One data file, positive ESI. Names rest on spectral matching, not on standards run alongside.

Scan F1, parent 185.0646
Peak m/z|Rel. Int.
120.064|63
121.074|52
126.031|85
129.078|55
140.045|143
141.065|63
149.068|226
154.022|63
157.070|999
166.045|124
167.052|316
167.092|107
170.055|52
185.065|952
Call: Ion formula C6H9N4O3+; adduct and structure open. May be an in-source fragment. Confidence 1.00. Elutes at 0.4 min.
Assigned peaks: 185.065: precursor; 157.070: C5H9N4O2+ (CO lost); 140.045: C5H6N3O2+ (CH3NO lost)

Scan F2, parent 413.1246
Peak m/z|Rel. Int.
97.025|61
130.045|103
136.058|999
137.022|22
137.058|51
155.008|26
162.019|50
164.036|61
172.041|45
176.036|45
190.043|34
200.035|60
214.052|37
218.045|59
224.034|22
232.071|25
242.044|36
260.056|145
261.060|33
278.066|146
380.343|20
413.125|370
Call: Likely formula C15H20N6O6S ([M+H]+, ion C15H21N6O6S+). Confidence 0.93. Elutes at 0.8 min.
Assigned peaks: 413.125: precursor; 172.041: C7H10NO2S+
Ranked candidates for C15H20N6O6S [M+H]+: 0.22 CC(=O)NC(CSCC1OC(n2cnc3c(N)ncnc32)C(O)C1O)C(=O)O (in silico); 0.78 not listed

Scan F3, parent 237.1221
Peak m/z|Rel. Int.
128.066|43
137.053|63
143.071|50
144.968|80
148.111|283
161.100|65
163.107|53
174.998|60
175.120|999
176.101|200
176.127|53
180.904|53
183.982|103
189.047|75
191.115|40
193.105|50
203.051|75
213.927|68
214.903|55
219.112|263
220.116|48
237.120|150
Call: Ion formula C12H17N2O3+; adduct and structure open. Confidence 0.92. Elutes at 1.2 min.
Assigned peaks: 237.120: precursor; 219.112: C12H15N2O2+ (H2O lost); 175.120: C11H15N2+ (CH2O3 lost); 148.111: C10H14N+ (C2H3NO3 lost); 143.071: C7H11O3+ (C5H6N2 lost)
Ranked candidates for C12H18N2O4 [M+H-H2O]+: 0.30 pyrraline, NC(CCCCn1c(C=O)ccc1CO)C(=O)O; 0.70 not listed

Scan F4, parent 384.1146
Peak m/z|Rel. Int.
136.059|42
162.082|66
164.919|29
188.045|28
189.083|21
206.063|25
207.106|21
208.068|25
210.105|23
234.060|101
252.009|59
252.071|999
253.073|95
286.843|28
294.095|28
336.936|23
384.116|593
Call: C14H17N5O8, [M+H]+: S-N6-succinyladenosine or an isomer (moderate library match). O=C(O)CC(Nc1ncnc2c1ncn2C1OC(CO)C(O)C1O)C(=O)O. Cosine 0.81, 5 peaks. Elutes at 1.2 min.

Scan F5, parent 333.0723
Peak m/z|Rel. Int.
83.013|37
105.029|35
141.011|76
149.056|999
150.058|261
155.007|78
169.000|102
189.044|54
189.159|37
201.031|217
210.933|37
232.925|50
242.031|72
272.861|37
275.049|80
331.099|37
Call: No confident match or formula. Elutes at 1.8 min.

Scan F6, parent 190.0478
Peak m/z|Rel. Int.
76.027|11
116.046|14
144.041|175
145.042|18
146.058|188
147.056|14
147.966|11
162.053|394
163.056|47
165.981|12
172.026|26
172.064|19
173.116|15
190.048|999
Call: Likely formula C10H7NO3 ([M+H]+, ion C10H8NO3+). Class: Quinolines and derivatives. Confidence 0.97. Elutes at 2.0 min.
Assigned peaks: 190.048: precursor; 162.053: C9H8NO2+ (CO lost); 146.058: C9H8NO+ (CO2 lost)

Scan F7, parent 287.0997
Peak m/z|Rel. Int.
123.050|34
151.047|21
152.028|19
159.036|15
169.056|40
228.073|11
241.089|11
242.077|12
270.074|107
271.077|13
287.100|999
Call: Phenylacetylglutamine, C13H16N2O4, [M+Na]+, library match (level 2). SMILES NC(=O)CCC(NC(=O)Cc1ccccc1)C(=O)O Isomers are not excluded. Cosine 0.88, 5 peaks. Elutes at 2.2 min.
Assigned peaks: 287.100: precursor; 270.074: C13H13NNaO4+ (NH3 lost); 151.047: C5H8N2NaO2+

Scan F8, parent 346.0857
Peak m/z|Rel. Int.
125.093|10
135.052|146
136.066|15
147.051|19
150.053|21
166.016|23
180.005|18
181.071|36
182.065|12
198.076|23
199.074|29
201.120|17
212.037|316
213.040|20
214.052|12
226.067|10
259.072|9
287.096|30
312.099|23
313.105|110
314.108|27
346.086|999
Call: Likely formula C16H15N3O4S ([M+H]+, ion C16H16N3O4S+). Class: Benzimidazoles. Confidence 0.94. Elutes at 2.2 min.
Assigned peaks: 346.086: precursor; 312.099: C16H14N3O4+ (H2S lost); 212.037: C9H10NO3S+; 199.074: C13H11O2+; 198.076: C9H12NO4+; 166.016: C4H8NO4S+; 150.053: C8H8NO2+
Ranked candidates for C16H15N3O4S [M+H]+: 0.19 COc1c(C(=O)O)cnc(CSc2nc3ccc(O)cc3[nH]2)c1C (in silico); 0.81 not listed

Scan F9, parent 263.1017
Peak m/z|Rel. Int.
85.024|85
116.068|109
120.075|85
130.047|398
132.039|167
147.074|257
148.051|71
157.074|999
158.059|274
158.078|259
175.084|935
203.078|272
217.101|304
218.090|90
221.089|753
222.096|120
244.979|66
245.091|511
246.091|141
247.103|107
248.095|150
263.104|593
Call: Likely formula C13H14N2O4 ([M+H]+, ion C13H15N2O4+). Class: Indoles and derivatives. Confidence 0.90. Elutes at 2.3 min.
Assigned peaks: 263.104: precursor; 245.091: C13H13N2O3+ (H2O lost); 221.089: C11H13N2O3+ (C2H2O lost); 175.084: C10H11N2O+ (C3H4O3 lost); 158.059: C10H8NO+; 116.068: C5H10NO2+
Ranked candidates for C13H14N2O4 [M+H]+: 0.40 CC(=O)N1C(C(=O)O)CC2(O)c3ccccc3NC12; 0.16 2-acetamido-3-(2-oxo-1,3-dihydroindol-3-yl)propanoic acid, CC(=O)NC(CC1C(=O)Nc2ccccc21)C(=O)O; 0.44 not listed

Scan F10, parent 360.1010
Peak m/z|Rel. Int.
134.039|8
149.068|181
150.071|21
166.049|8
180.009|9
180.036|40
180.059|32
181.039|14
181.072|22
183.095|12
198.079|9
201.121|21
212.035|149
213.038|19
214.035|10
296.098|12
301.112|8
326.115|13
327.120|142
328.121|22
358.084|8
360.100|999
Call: Tentative: Omeprazole sulfide 5-carboxylic acid (C17H17N3O4S, [M+H]+), COc1ccc2[nH]c(SCc3ncc(C(=O)O)c(OC)c3C)nc2c1, or a close isomer. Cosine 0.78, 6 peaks. Elutes at 2.6 min.
Assigned peaks: 360.100: precursor; 326.115: C17H16N3O4+ (H2S lost); 180.059: C8H10N3S+

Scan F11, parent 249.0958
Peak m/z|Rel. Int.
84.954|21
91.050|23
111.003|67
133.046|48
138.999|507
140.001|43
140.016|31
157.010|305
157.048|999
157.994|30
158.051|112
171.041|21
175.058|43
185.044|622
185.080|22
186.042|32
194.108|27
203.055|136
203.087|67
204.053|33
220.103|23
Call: Likely formula C10H16O7 ([M+H]+, ion C10H17O7+). Class: Carboxylic acids and derivatives. Confidence 0.97. Elutes at 2.6 min.
Assigned peaks: 203.055: C8H11O6+ (C2H6O lost); 185.044: C8H9O5+ (C2H8O2 lost); 175.058: C7H11O5+ (C3H6O2 lost); 157.048: C7H9O4+ (C3H8O3 lost)
Ranked candidates for C10H16O7 [M+H]+: 0.30 5-ethoxy-3-ethoxycarbonyl-3-hydroxy-5-oxopentanoic acid, CCOC(=O)CC(O)(CC(=O)O)C(=O)OCC; 0.29 CCOC(=O)CC(O)(CC(=O)OCC)C(=O)O; 0.05 2-ethoxy-2-(2-ethoxy-2-oxoethyl)butanedioic acid, CCOC(=O)CC(CC(=O)O)(OCC)C(=O)O; 0.36 not listed

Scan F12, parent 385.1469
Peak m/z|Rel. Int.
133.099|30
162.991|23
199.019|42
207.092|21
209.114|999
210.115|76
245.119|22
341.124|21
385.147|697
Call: Likely formula C16H26O9 ([M+Na]+, ion C16H26NaO9+). Confidence 0.95. Elutes at 2.7 min.
Assigned peaks: 385.147: precursor; 209.114: C10H18NaO3+

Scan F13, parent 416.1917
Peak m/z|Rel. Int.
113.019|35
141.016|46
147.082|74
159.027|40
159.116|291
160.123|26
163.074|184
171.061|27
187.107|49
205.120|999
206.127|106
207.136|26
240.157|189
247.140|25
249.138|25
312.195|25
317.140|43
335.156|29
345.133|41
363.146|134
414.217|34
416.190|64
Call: Likely formula C19H26O9 ([M+NH4]+, ion C19H30NO9+). Confidence 0.94. Elutes at 2.8 min.
Assigned peaks: 416.190: precursor; 363.146: C19H23O7+ (2 H2O + NH3 lost); 345.133: C19H21O6+ (H9NO3 lost); 317.140: C18H21O5+ (CH9NO4 lost); 240.157: C13H22NO3+; 205.120: C13H17O2+; 163.074: C10H11O2+; 159.116: C12H15+; 141.016: C6H5O4+

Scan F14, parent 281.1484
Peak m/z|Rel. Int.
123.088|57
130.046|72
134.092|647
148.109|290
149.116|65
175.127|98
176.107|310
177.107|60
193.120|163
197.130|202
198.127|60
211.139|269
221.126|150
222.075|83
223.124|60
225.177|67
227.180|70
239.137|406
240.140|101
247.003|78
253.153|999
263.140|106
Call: Ion formula C14H21N2O4+; adduct and structure open. Confidence 0.98. Elutes at 2.9 min.
Assigned peaks: 263.140: C14H19N2O3+ (H2O lost); 253.153: C13H21N2O3+ (CO lost); 239.137: C12H19N2O3+ (C2H2O lost); 222.075: C11H12NO4+ (C3H9N lost); 221.126: C12H17N2O2+ (C2H4O2 lost); 193.120: C12H17O2+ (C2H4N2O2 lost); 176.107: C11H14NO+; 149.116: C7H17O3+
Ranked candidates for C14H20N2O4 [M+H]+: 0.14 CC(=O)NC(CCCCn1c(C)ccc1C=O)C(=O)O (in silico); 0.09 CC(=O)NC1C=CC(CCC(NC(C)=O)C(=O)O)C=C1; 0.04 CC(=O)NC(CCCCn1cccc1C(C)=O)C(=O)O (in silico); 0.73 not listed

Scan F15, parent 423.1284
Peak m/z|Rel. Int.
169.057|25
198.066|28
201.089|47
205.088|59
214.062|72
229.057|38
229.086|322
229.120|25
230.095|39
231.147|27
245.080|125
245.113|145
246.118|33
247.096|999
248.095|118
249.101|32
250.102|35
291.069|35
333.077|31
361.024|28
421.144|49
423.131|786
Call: Likely formula C20H22O10 ([M+H]+, ion C20H23O10+). Confidence 0.92. Elutes at 2.9 min.
Assigned peaks: 423.131: precursor; 247.096: C14H15O4+; 245.080: C14H13O4+; 229.086: C14H13O3+; 201.089: C13H13O2+

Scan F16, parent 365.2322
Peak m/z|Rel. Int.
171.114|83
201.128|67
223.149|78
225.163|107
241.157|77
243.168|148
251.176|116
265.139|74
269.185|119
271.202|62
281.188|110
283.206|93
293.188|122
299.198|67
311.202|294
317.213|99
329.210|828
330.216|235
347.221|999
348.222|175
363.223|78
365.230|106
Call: Likely formula C21H32O5 ([M+H]+, ion C21H33O5+). Class: Steroids and steroid derivatives. Confidence 0.93. Elutes at 3.0 min.
Assigned peaks: 365.230: precursor; 347.221: C21H31O4+ (H2O lost); 329.210: C21H29O3+ (2 H2O lost); 317.213: C20H29O3+ (CH4O2 lost); 311.202: C21H27O2+ (3 H2O lost); 299.198: C20H27O2+ (CH6O3 lost); 293.188: C21H25O+ (H8O4 lost); 283.206: C20H27O+ (CH6O4 lost); 281.188: C20H25O+ (CH8O4 lost); 271.202: C19H27O+ (C2H6O4 lost); 251.176: C19H23+; 201.128: C14H17O+; 171.114: C13H15+
Ranked candidates for C21H32O5 [M+H]+: 0.46 Tetrahydrocortisone, CC12CCC(O)CC1CCC1C2C(=O)CC2(C)C1CCC2(O)C(=O)CO; 0.07 18-Hydroxy-11-dehydrotetrahydrocorticosterone, CC12CCC(O)CC1CCC1C2C(=O)CC2(CO)C(C(=O)CO)CCC12; 0.47 not listed

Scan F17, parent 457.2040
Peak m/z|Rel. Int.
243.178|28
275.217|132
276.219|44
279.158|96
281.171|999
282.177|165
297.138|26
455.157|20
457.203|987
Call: Ion formula C20H34NaO10+; adduct and structure open. This ion alone may not settle the call. Confidence 0.92. Elutes at 3.0 min.
Assigned peaks: 457.203: precursor; 281.171: C14H26NaO4+

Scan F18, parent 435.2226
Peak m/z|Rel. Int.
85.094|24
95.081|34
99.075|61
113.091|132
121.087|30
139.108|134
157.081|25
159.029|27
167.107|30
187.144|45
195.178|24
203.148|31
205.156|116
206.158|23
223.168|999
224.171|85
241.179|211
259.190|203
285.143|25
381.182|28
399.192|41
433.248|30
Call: Ion formula C20H35O10+; adduct and structure open. Confidence 0.94. Elutes at 3.0 min.
Assigned peaks: 259.190: C14H27O4+; 241.179: C14H25O3+; 223.168: C14H23O2+; 205.156: C14H21O+

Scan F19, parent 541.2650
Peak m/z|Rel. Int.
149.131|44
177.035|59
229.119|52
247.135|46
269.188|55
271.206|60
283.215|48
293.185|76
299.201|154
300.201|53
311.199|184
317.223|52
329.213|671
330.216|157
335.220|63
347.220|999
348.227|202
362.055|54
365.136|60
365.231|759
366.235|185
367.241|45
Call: Likely formula C27H40O11 ([M+H]+, ion C27H41O11+). Confidence 0.94. Elutes at 3.1 min.
Assigned peaks: 365.231: C21H33O5+; 347.220: C21H31O4+; 335.220: C20H31O4+; 329.213: C21H29O3+; 317.223: C24H29+; 311.199: C21H27O2+; 299.201: C20H27O2+; 271.206: C19H27O+; 269.188: C19H25O+; 229.119: C15H17O2+; 149.131: C11H17+
Ranked candidates for C27H40O11 [M+H]+: 0.39 CC12CCC(OC3OC(C(=O)O)C(O)C(O)C3O)CC1CCC1C2C(=O)CC2(C)C1CCC2(O)C(=O)CO; 0.25 CC12CCC(O)CC1CCC1C2C(=O)CC2(C)C1CCC2(O)C(=O)COC1OC(C(=O)O)C(O)C(O)C1O; 0.36 not listed

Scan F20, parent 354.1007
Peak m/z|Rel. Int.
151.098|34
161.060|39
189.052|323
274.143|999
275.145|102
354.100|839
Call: Likely formula C16H19NO6S ([M+H]+, ion C16H20NO6S+). Confidence 0.97. Elutes at 3.1 min.
Assigned peaks: 354.100: precursor; 274.143: C16H20NO3+ (SO3 lost); 189.052: C11H9O3+
Ranked candidates for C16H19NO6S [M+H]+: 0.08 O=C(C=CC=Cc1ccc(OS(=O)(=O)O)c(O)c1)N1CCCCC1 (in silico); 0.07 O=C(C=CC=Cc1ccc(O)c(OS(=O)(=O)O)c1)N1CCCCC1 (in silico); 0.85 not listed

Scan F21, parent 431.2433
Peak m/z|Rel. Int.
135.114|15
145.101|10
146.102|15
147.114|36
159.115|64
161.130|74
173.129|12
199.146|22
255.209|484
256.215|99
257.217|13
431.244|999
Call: Ion formula C25H35O6+; adduct and structure open. Confidence 0.98. Elutes at 3.4 min.
Assigned peaks: 431.244: precursor; 255.209: C19H27+; 199.146: C15H19+; 159.115: C12H15+
Ranked candidates for C25H38O8 [M+H-2H2O]+: 0.30 Androsterone glucuronide, CC12CCC3C(CCC4CC(OC5OC(C(=O)O)C(O)C(O)C5O)CCC43C)C1CCC2=O; 0.70 not listed

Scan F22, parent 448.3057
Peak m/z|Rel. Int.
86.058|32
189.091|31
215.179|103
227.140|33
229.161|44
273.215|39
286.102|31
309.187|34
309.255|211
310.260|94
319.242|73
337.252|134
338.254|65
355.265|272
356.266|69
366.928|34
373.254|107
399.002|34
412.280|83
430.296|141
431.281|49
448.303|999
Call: Ion formula C26H42NO5+; adduct and structure open. Confidence 0.97. Elutes at 3.6 min.
Assigned peaks: 448.303: precursor; 431.281: C26H39O5+ (NH3 lost); 430.296: C26H40NO4+ (H2O lost); 412.280: C26H38NO3+ (2 H2O lost); 355.265: C24H35O2+ (C2H7NO3 lost); 337.252: C24H33O+; 319.242: C24H31+; 309.255: C23H33+; 227.140: C16H19O+; 215.179: C16H23+; 189.091: C12H13O2+; 86.058: C4H8NO+

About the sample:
Sample origin: Homo sapiens
MS platform: maXis
This injection: material: urine; clinical group: healthy
Title: DrugMetabolism
